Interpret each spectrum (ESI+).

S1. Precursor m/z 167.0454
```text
167.045 [100] C7H7N2O3+ precursor
141.038 [6]
140.035 [97] C6H6NO3+ loss of HCN
121.084 [3]
120.081 [25]
112.039 [4] C5H6NO2+ loss of C2HNO
84.960 [4]
```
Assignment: Ion C7H7N2O3+, likely [M+H]+ of C7H6N2O3; structure open. Confidence 1.00. Observed at 45 s.

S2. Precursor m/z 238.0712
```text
238.071 [38] C11H12NO5+ precursor
220.097 [12]
193.134 [3]
193.106 [5]
193.070 [12]
192.102 [41]
192.066 [100] C10H10NO3+ loss of CH2O2
164.071 [11] C9H10NO2+ loss of C2H2O3
84.081 [4]
```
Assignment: Ion C11H12NO5+, likely [M+H]+ of C11H11NO5; structure open. Confidence 0.95. Observed at 43 s.

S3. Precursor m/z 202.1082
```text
202.108 [20] C9H16NO4+ precursor
186.092 [10]
186.077 [13] C8H12NO4+ loss of CH4
184.134 [10]
184.098 [32] C9H14NO3+ loss of H2O
167.071 [17] C9H11O3+ loss of H2O + NH3
158.081 [12] C7H12NO3+ loss of C2H4O
157.106 [10]
156.139 [34]
156.102 [100] C8H14NO2+ loss of CH2O2
156.074 [10]
155.070 [20] C8H11O3+ loss of CH5NO
139.076 [21] C8H11O2+ loss of CH5NO2
138.092 [11] C8H12NO+ loss of CH2O2 + H2O
138.055 [16] C7H8NO2+ loss of C2H8O2
132.102 [26] C6H14NO2+ loss of C3H2O2
130.087 [13] C6H12NO2+ loss of C3H4O2
130.050 [10] C5H8NO3+ loss of C4H8O
126.056 [17] C6H8NO2+ loss of C3H8O2
125.060 [13] C7H9O2+ loss of C2H7NO2
120.081 [28] C8H10N+ loss of CH6O4
112.076 [77] C6H10NO+ loss of C3H6O3
109.065 [11] C7H9O+ loss of C2H7NO3
98.060 [11] C5H8NO+
97.065 [10] C6H9O+
97.029 [36] C5H5O2+
96.045 [10] C5H6NO+
95.049 [12] C6H7O+
93.070 [14] C7H9+
86.097 [81] C5H12N+
86.060 [25] C4H8NO+
85.029 [10] C4H5O2+
84.081 [29] C5H10N+
84.045 [21] C4H6NO+
72.081 [23] C4H10N+
70.066 [12] C4H8N+
```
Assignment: The ion is C9H16NO4+. Likely class: Carboxylic acids and derivatives. Confidence 0.91. Observed at 52 s.

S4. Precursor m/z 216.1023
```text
216.102 [24] C13H14NO2+ precursor
198.077 [14]
148.061 [4]
130.050 [8]
125.024 [3]
122.068 [9]
121.065 [100] C8H9O+ loss of C5H5NO
116.071 [5] C5H10NO2+
96.044 [28] C5H6NO+
93.070 [4]
72.081 [7]
70.066 [10] C4H8N+
```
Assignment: The ion is C13H14NO2+. Confidence 1.00. Observed at 45 s.

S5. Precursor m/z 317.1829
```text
301.118 [26]
299.171 [10] C13H23N4O4+ loss of H2O
283.129 [22]
237.124 [17] C12H17N2O3+ loss of CH8N2O2
212.103 [22] C9H14N3O3+
211.087 [17]
203.139 [18] C9H19N2O3+
201.124 [36] C9H17N2O3+
187.072 [16] C7H11N2O4+
186.088 [49] C7H12N3O3+
173.129 [29] C8H17N2O2+
166.098 [12] C8H12N3O+
159.076 [17] C6H11N2O3+
158.093 [98] C6H12N3O2+
154.087 [14] C8H12NO2+
143.118 [15] C7H15N2O+
141.066 [66] C6H9N2O2+
132.102 [41] C6H14NO2+
130.087 [17] C6H12NO2+
129.102 [15] C6H13N2O+
125.024 [22] C6H5O3+
124.040 [25] C6H6NO2+
116.071 [24] C5H10NO2+
113.071 [21] C5H9N2O+
110.072 [22] C5H8N3+
107.049 [22] C7H7O+
102.055 [11] C4H8NO2+
99.055 [10] C4H7N2O+
96.044 [9] C5H6NO+
87.055 [17] C3H7N2O+
86.097 [100] C5H12N+
84.081 [44] C5H10N+
84.045 [18] C4H6NO+
81.034 [16] C5H5O+
72.081 [27] C4H10N+
70.065 [33] C4H8N+
```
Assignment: Ion C13H25N4O5+, likely [M+H]+ of C13H24N4O5; structure open. Confidence 0.97. Observed at 44 s.
Structure candidates for C13H24N4O5 [M+H]+, most likely first: Asn-Ala-Ile, CCC(C)C(NC(=O)C(C)NC(=O)C(N)CC(N)=O)C(=O)O: 0.11; Asn-Ala-Leu, CC(C)CC(NC(=O)C(C)NC(=O)C(N)CC(N)=O)C(=O)O: 0.11; something else: 0.78

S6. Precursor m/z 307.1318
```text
290.138 [9]
223.075 [52] C7H15N2O4S+ loss of C5H8O
202.098 [17]
192.103 [7]
186.113 [25] C9H16NO3+
175.100 [6]
172.097 [7] C8H14NO3+
160.043 [12] C6H10NO2S+
154.087 [7] C8H12NO2+
140.108 [6]
137.060 [9]
136.044 [8] C4H10NO2S+
134.027 [100] C4H8NO2S+
130.087 [19] C6H12NO2+
129.103 [18] C6H13N2O+
128.071 [6]
127.040 [8] C6H7O3+
120.081 [6] C8H10N+
116.071 [29] C5H10NO2+
111.044 [8]
110.072 [7]
104.053 [8] C4H10NS+
99.044 [5]
88.039 [9] C3H6NO2+
88.022 [15] C3H6NS+
86.097 [28] C5H12N+
85.065 [9] C5H9O+
85.029 [6]
84.081 [46] C5H10N+
84.045 [8]
81.034 [16] C5H5O+
72.081 [23] C4H10N+
70.066 [34] C4H8N+
58.066 [6]
57.070 [10] C4H9+
56.050 [63] C3H6N+
```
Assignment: [M+H]+ of C12H22N2O5S; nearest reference CCCCC(=O)NC(CCSCC(N)C(=O)O)C(=O)O, or a close isomer. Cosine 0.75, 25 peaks. Observed at 56 s.

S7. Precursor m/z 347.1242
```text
347.124 [6] C17H19N2O6+ precursor
283.129 [4]
275.140 [3]
259.116 [3]
258.113 [17] C15H16NO3+ loss of C2H3NO3
247.144 [5] C14H19N2O2+ loss of C3O4
230.118 [3]
217.082 [10] C8H13N2O5+
211.108 [5] C10H15N2O3+
201.124 [11]
189.088 [16] C7H13N2O4+
183.113 [11] C9H15N2O2+
171.077 [6] C7H11N2O3+
168.085 [8]
167.082 [100] C8H11N2O2+
144.066 [9] C6H10NO3+
139.087 [3]
132.102 [10]
126.055 [6] C6H8NO2+
118.087 [11] C5H12NO2+
102.055 [3]
86.097 [13] C5H12N+
84.081 [7] C5H10N+
84.045 [5] C4H6NO+
74.060 [4]
72.081 [18] C4H10N+
70.066 [4]
```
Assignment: Ion C17H19N2O6+, likely [M+H]+ of C17H18N2O6; structure open. Confidence 0.73. Observed at 56 s.

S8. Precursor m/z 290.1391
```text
290.139 [100] C16H20NO4+ precursor
276.119 [4]
275.115 [25] C15H17NO4+•
273.124 [2]
272.128 [3] C16H18NO3+ loss of H2O
272.091 [2]
246.133 [3]
245.150 [5]
228.123 [2]
227.140 [2]
210.113 [2] C11H16NO3+ loss of C5H4O
189.124 [2]
188.071 [2]
173.129 [3]
159.077 [2]
152.071 [4] C8H10NO2+
143.118 [3]
139.039 [2] C7H7O3+
136.076 [2]
132.102 [2] C6H14NO2+
132.066 [13] C5H10NO3+
131.082 [2]
130.087 [5] C6H12NO2+
127.039 [2] C6H7O3+
120.081 [3] C8H10N+
116.071 [4] C5H10NO2+
111.044 [2] C6H7O2+
86.097 [8] C5H12N+
86.060 [8] C4H8NO+
84.081 [12] C5H10N+
82.037 [2]
81.034 [46] C5H5O+
74.060 [4] C3H8NO+
72.081 [8] C4H10N+
70.066 [6] C4H8N+
58.066 [2]
```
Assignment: Ion formula probably C16H20NO4+. Confidence 0.81. Observed at 55 s.

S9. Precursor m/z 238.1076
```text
238.108 [45] C12H16NO4+ precursor
221.101 [4]
220.097 [31] C12H14NO3+ loss of H2O
193.134 [4]
193.106 [12]
193.070 [6]
192.102 [100] C11H14NO2+ loss of CH2O2
192.066 [61] C10H10NO3+ loss of C2H6O
164.071 [9] C9H10NO2+ loss of C3H6O2
160.076 [6] C10H10NO+ loss of C2H6O3
152.071 [4]
150.055 [5] C8H8NO2+ loss of C4H8O2
120.081 [4] C8H10N+
108.045 [6] C6H6NO+
87.044 [3]
84.081 [10] C5H10N+
```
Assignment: Ion C12H16NO4+, likely [M+H]+ of C12H15NO4; structure open. Confidence 0.93. Observed at 40 s.

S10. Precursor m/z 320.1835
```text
304.118 [11]
302.174 [17]
267.134 [24] C13H19N2O4+ loss of 2 H2O + NH3
244.166 [22] C11H22N3O3+ loss of C2H4O3
243.135 [12] C11H19N2O4+ loss of C2H7NO2
233.150 [16] C10H21N2O4+ loss of C3H5NO2
189.088 [64] C7H13N2O4+
188.071 [11] C11H10NO2+
187.145 [12] C9H19N2O2+
185.166 [11] C10H21N2O+
180.102 [10] C10H14NO2+
173.129 [12] C8H17N2O2+
171.077 [11] C7H11N2O3+
161.092 [67] C6H13N2O3+
143.082 [68] C6H11N2O2+
141.066 [20] C6H9N2O2+
132.102 [26] C6H14NO2+
130.087 [12] C6H12NO2+
130.050 [13] C5H8NO3+
129.103 [19] C6H13N2O+
125.024 [14] C6H5O3+
123.044 [11] C7H7O2+
120.081 [13] C8H10N+
116.071 [100] C5H10NO2+
111.044 [13] C6H7O2+
110.072 [13] C5H8N3+
101.071 [12] C4H9N2O+
98.060 [26] C5H8NO+
86.097 [72] C5H12N+
84.081 [52] C5H10N+
84.045 [20] C4H6NO+
81.034 [16] C5H5O+
74.060 [25] C3H8NO+
72.081 [85] C4H10N+
70.066 [39] C4H8N+
60.045 [18] C2H6NO+
```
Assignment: Ion C13H26N3O6+, likely [M+H]+ of C13H25N3O6; structure open. Likely class: Carboxylic acids and derivatives. Confidence 0.96. Observed at 45 s.
Structure candidates for C13H25N3O6 [M+H]+, most likely first: Ser-Thr-Ile, CCC(C)C(NC(=O)C(NC(=O)C(N)CO)C(C)O)C(=O)O: 0.11; Ser-Thr-Leu, CC(C)CC(NC(=O)C(NC(=O)C(N)CO)C(C)O)C(=O)O: 0.09; something else: 0.80

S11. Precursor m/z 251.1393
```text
251.139 [100] C13H19N2O3+ precursor
235.108 [2]
234.113 [9] C13H16NO3+ loss of NH3
234.076 [3]
223.002 [3]
207.113 [4] C11H15N2O2+ loss of C2H4O
206.118 [3] C12H16NO2+ loss of CH3NO
206.104 [3]
206.082 [16] C11H12NO3+ loss of C2H7N
205.134 [4] C12H17N2O+ loss of CH2O2
192.103 [4] C11H14NO2+ loss of C2H5NO
166.087 [6] C9H12NO2+ loss of C4H7NO
165.055 [3] C9H9O3+ loss of C4H10N2
148.112 [31] C10H14N+
136.076 [3] C8H10NO+
130.087 [4] C6H12NO2+
120.081 [5] C8H10N+
116.071 [3] C5H10NO2+
109.065 [2]
98.097 [3] C6H12N+
96.044 [2]
90.055 [6] C3H8NO2+
88.039 [5] C3H6NO2+
87.044 [3] C4H7O2+
86.097 [7] C5H12N+
84.081 [16] C5H10N+
83.049 [3] C5H7O+
82.065 [3] C5H8N+
81.053 [3]
81.034 [3] C5H5O+
80.050 [63] C5H6N+
76.040 [7] C2H6NO2+
72.081 [5] C4H10N+
70.066 [5] C4H8N+
69.070 [7] C5H9+
55.055 [3] C4H7+
```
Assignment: The ion is C13H19N2O3+. Confidence 0.93. Observed at 46 s.

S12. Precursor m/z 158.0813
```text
158.081 [9] C7H12NO3+ precursor
146.962 [4]
142.123 [14]
140.071 [4]
139.076 [3]
135.946 [5]
131.975 [6]
128.951 [11]
125.003 [16]
113.964 [22]
113.079 [6]
112.076 [100] C6H10NO+ loss of CH2O2
106.992 [14]
97.008 [6]
90.948 [4]
86.097 [24] C5H12N+ loss of C2O3
72.937 [4]
72.081 [3]
69.070 [3]
69.034 [3]
55.935 [7]
```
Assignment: Ion C7H12NO3+, likely [M+H]+ of C7H11NO3; structure open. Confidence 0.92. Observed at 49 s.

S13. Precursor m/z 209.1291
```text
209.129 [100] C11H17N2O2+ precursor
193.087 [3]
193.050 [6]
192.102 [10] C11H14NO2+ loss of NH3
192.066 [3]
191.118 [3]
165.055 [5]
164.107 [5] C10H14NO+ loss of CH3NO
164.071 [23] C9H10NO2+ loss of C2H7N
163.076 [3]
151.039 [10]
148.112 [7] C10H14N+ loss of CH3NO2
137.060 [11] C8H9O2+ loss of C3H8N2
136.076 [5] C8H10NO+ loss of C3H7NO
125.024 [6]
124.076 [7] C7H10NO+ loss of C4H7NO
123.044 [4] C7H7O2+ loss of C4H10N2
120.081 [3]
114.092 [7] C6H12NO+ loss of C5H5NO
110.060 [4] C6H8NO+ loss of C5H9NO
105.070 [3]
97.065 [3]
97.048 [5]
96.045 [88] C5H6NO+
95.013 [7] C5H3O2+
87.044 [4] C4H7O2+
84.081 [4] C5H10N+
72.081 [6] C4H10N+
71.086 [6] C5H11+
69.070 [3]
```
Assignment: The ion is C11H17N2O2+. Possibly formed in the source. Confidence 0.98. Observed at 55 s.

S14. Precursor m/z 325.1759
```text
325.176 [100] C16H25N2O5+ precursor
308.149 [5] C16H22NO5+ loss of NH3
308.113 [5]
307.165 [11] C16H23N2O4+ loss of H2O
290.101 [3]
213.124 [12] C10H17N2O3+
211.145 [4] C11H19N2O2+
200.129 [6] C10H18NO3+
183.150 [5] C10H19N2O+
180.065 [3] C9H10NO3+
154.123 [3] C9H16NO+
131.090 [3]
130.087 [45] C6H12NO2+
129.103 [3] C6H13N2O+
128.071 [4] C6H10NO2+
127.039 [15] C6H7O3+
126.055 [14] C6H8NO2+
120.081 [4] C8H10N+
116.071 [14] C5H10NO2+
111.044 [4] C6H7O2+
110.071 [6]
108.045 [6] C6H6NO+
102.091 [4] C5H12NO+
99.044 [10] C5H7O2+
96.044 [4] C5H6NO+
88.076 [4] C4H10NO+
87.044 [3] C4H7O2+
86.097 [12] C5H12N+
85.065 [3] C5H9O+
84.081 [58] C5H10N+
84.044 [4] C4H6NO+
81.034 [11] C5H5O+
72.081 [5] C4H10N+
71.049 [4] C4H7O+
70.065 [22] C4H8N+
69.034 [4] C4H5O+
```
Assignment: Ion formula probably C16H25N2O5+. Confidence 0.86. Observed at 44 s.

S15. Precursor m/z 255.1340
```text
255.134 [70] C12H19N2O4+ precursor
238.108 [4]
238.071 [4]
237.123 [11] C12H17N2O3+ loss of H2O
228.143 [12]
227.139 [100] C11H19N2O3+ loss of CO
219.113 [6] C12H15N2O2+ loss of 2 H2O
210.113 [4]
210.077 [3]
209.129 [8] C11H17N2O2+ loss of CH2O2
192.122 [12]
192.103 [7] C11H14NO2+ loss of CH5NO2
191.118 [96] C11H15N2O+ loss of CH2O2 + H2O
182.118 [15] C10H16NO2+ loss of C2H3NO2
164.107 [23] C10H14NO+ loss of C2H5NO3
149.116 [4]
148.112 [30] C10H14N+
130.087 [35] C6H12NO2+
130.050 [12] C5H8NO3+
128.071 [3]
127.039 [32] C6H7O3+
126.055 [6] C6H8NO2+
110.071 [3]
108.045 [4]
98.060 [22] C5H8NO+
87.044 [4]
86.097 [6] C5H12N+
85.084 [5]
84.081 [92] C5H10N+
84.045 [4]
82.065 [4] C5H8N+
70.065 [7] C4H8N+
```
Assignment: The ion is C12H19N2O4+. Confidence 0.96. Observed at 40 s.

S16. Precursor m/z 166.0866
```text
166.087 [7] C9H12NO2+ precursor
140.035 [25]
131.050 [3]
121.084 [9]
120.081 [100] C8H10N+ loss of CH2O2
110.035 [3]
103.054 [3]
84.960 [13]
```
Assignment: The ion is C9H12NO2+. Possibly formed in the source. Confidence 1.00. Observed at 54 s.

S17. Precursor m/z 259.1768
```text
259.177 [100] C11H23N4O3+ precursor
243.134 [5]
242.150 [23] C11H20N3O3+ loss of NH3
210.088 [3]
200.129 [20] C10H18NO3+ loss of CH5N3
199.145 [9] C10H19N2O2+ loss of CH4N2O
197.129 [6] C10H17N2O2+ loss of CH6N2O
196.098 [4]
189.027 [3]
183.113 [3] C9H15N2O2+ loss of C2H8N2O
175.119 [23] C6H15N4O2+ loss of C5H8O
165.103 [5] C9H13N2O+ loss of C2H10N2O2
158.093 [33] C6H12N3O2+
155.039 [3]
143.118 [4] C7H15N2O+
132.102 [10] C6H14NO2+
130.087 [7] C6H12NO2+
129.066 [3] C5H9N2O2+
116.071 [16] C5H10NO2+
115.087 [12] C5H11N2O+
114.103 [3] C5H12N3+
113.071 [4] C5H9N2O+
112.087 [20] C5H10N3+
107.049 [3] C7H7O+
102.092 [4] C5H12NO+
101.071 [3] C4H9N2O+
95.061 [20] C5H7N2+
86.097 [18] C5H12N+
85.065 [4] C5H9O+
84.081 [11] C5H10N+
84.045 [4] C4H6NO+
81.034 [5] C5H5O+
74.097 [17] C4H12N+
72.081 [6] C4H10N+
70.065 [19] C4H8N+
60.056 [4]
```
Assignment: Ion C11H23N4O3+, likely [M+H]+ of C11H22N4O3; structure open. Likely class: Carboxylic acids and derivatives. Confidence 0.97. Observed at 48 s.

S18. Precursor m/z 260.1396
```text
260.140 [71] C14H18N3O2+ precursor
243.134 [30]
242.150 [9]
242.129 [12] C14H16N3O+ loss of H2O
242.081 [4]
238.975 [6]
233.093 [5]
225.123 [4]
225.076 [5]
214.144 [4]
197.129 [39]
197.082 [4]
189.027 [11]
155.039 [6]
135.044 [4] C8H7O2+
132.102 [37] C6H14NO2+
129.103 [6] C6H13N2O+
129.066 [12] C5H9N2O2+
121.065 [5] C8H9O+
116.071 [4] C5H10NO2+
112.087 [68] C5H10N3+
107.049 [8] C7H7O+
102.055 [7] C4H8NO2+
101.071 [8] C4H9N2O+
99.044 [8] C5H7O2+
96.064 [6]
95.060 [100] C5H7N2+
86.097 [46] C5H12N+
84.081 [10] C5H10N+
84.045 [23] C4H6NO+
83.060 [5] C4H7N2+
81.034 [12] C5H5O+
74.097 [46] C4H12N+
72.081 [4] C4H10N+
71.061 [4]
70.065 [8] C4H8N+
```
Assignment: Ion C14H18N3O2+, likely [M+H]+ of C14H17N3O2; structure open. Confidence 0.96. Observed at 43 s.
Structure candidates for C14H17N3O2 [M+H]+, most likely first: O=C(CCc1ccccc1O)NCCc1cnc[nH]1: 0.20; something else: 0.80

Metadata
Species: Homo sapiens
MS platform: Q Exactive
Preparation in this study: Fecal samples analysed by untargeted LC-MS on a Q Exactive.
Material: feces
Clinical group: inflammatory bowel disease
Study: IBD Stool Samples Metabolomics
Accession: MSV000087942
